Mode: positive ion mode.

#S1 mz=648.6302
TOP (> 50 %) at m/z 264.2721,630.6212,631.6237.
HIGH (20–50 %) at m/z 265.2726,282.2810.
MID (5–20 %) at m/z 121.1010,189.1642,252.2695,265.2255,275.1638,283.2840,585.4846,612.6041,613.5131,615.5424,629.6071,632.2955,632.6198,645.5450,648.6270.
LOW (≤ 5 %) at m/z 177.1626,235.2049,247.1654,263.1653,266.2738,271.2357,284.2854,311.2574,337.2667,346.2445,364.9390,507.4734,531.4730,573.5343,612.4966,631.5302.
Cer 18:1;O2/24:1, C42H81NO3, [M+H]+; ceramide by its class-specific fragments. Double-bond positions are not determined. Retention time: 854 s.
Annotated peaks: 121.1010 = C9H13+; 189.1642 = C14H21+; 252.2695 = C17H34N+; 264.2721 = C18H34N+; 282.2810 = C18H36NO+; 612.6041 = C42H78NO+ loss of 2 H2O; 630.6212 = C42H80NO2+ loss of H2O; 648.6270 = precursor

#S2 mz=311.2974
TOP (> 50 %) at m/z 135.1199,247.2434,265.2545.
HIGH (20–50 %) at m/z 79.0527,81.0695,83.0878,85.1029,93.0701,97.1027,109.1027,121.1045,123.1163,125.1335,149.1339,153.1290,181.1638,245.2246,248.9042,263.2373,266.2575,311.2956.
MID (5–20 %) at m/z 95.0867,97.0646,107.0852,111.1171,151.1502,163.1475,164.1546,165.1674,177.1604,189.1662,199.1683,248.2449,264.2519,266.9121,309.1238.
Ion C20H39O2+, likely [M+H]+ of C20H38O2; structure open. Class: Fatty Acyls. Estimated probability 0.93. Retention time: 897 s.
Annotated peaks: 81.0695 = C6H9+; 83.0878 = C6H11+; 85.1029 = C6H13+; 93.0701 = C7H9+; 95.0867 = C7H11+; 97.0646 = C6H9O+; 97.1027 = C7H13+; 107.0852 = C8H11+; 109.1027 = C8H13+; 111.1171 = C8H15+; 123.1163 = C9H15+; 125.1335 = C9H17+; 149.1339 = C11H17+; 151.1502 = C11H19+; 153.1290 = C10H17O+; 163.1475 = C12H19+; 199.1683 = C12H23O2+; 247.2434 = C18H31+ loss of C2H8O2; 263.2373 = C18H31O+ loss of C2H8O; 265.2545 = C18H33O+ loss of C2H6O; 311.2956 = precursor

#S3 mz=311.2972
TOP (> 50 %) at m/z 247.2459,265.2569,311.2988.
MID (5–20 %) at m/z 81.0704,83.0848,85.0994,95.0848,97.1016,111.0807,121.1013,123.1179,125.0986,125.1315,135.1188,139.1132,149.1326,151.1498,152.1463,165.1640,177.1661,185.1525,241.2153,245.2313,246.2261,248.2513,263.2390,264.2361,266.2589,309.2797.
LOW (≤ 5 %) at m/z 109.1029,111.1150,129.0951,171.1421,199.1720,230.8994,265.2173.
Level 3: C20H38O2 | [M+H]+ | FA 18:1 ethyl ester or isomer. (fatty acid ester). Retention time: 895 s.
Annotated peaks: 81.0704 = C6H9+; 83.0848 = C6H11+; 95.0848 = C7H11+; 97.1016 = C7H13+; 109.1029 = C8H13+; 111.0807 = C7H11O+; 121.1013 = C9H13+; 123.1179 = C9H15+; 125.0986 = C8H13O+; 125.1315 = C9H17+; 135.1188 = C10H15+; 139.1132 = C9H15O+; 149.1326 = C11H17+; 151.1498 = C11H19+; 165.1640 = C12H21+; 185.1525 = C11H21O2+; 199.1720 = C12H23O2+; 247.2459 = C18H31+ loss of C2H8O2; 265.2569 = C18H33O+ loss of C2H6O; 311.2988 = precursor

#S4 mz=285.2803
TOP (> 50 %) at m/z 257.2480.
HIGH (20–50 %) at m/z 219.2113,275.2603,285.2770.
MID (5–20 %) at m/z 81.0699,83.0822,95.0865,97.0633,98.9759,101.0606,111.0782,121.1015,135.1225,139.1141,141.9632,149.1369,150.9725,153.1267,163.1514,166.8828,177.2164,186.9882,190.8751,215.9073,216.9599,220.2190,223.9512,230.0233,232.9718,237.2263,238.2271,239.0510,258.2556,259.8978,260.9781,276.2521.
Ion formula C18H37O2+; adduct and structure open. Class: Fatty Acyls. Estimated probability 0.97. Retention time: 898 s.
Annotated peaks: 81.0699 = C6H9+; 95.0865 = C7H11+; 101.0606 = C5H9O2+; 121.1015 = C9H13+; 139.1141 = C9H15O+; 153.1267 = C10H17O+; 219.2113 = C16H27+ loss of C2H10O2; 257.2480 = C16H33O2+ loss of C2H4; 285.2770 = precursor
Chance of each structure for C18H36O2 [M+H]+: ethyl hexadecanoate, CCCCCCCCCCCCCCCC(=O)OCC, p=10%; something else, p=90%

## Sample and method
Source: Mus musculus
Mass spectrometer: maXis
Time: 11 months
Material: feces
Strain: C57Bl/6
Antibiotics: none
Method: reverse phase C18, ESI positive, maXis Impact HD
Health: NASH, HCC, CD8KO
Treatment: high-fat diet
Genotype: Cd8a knockout
Extract: ethanol-water (9:1)
Dataset: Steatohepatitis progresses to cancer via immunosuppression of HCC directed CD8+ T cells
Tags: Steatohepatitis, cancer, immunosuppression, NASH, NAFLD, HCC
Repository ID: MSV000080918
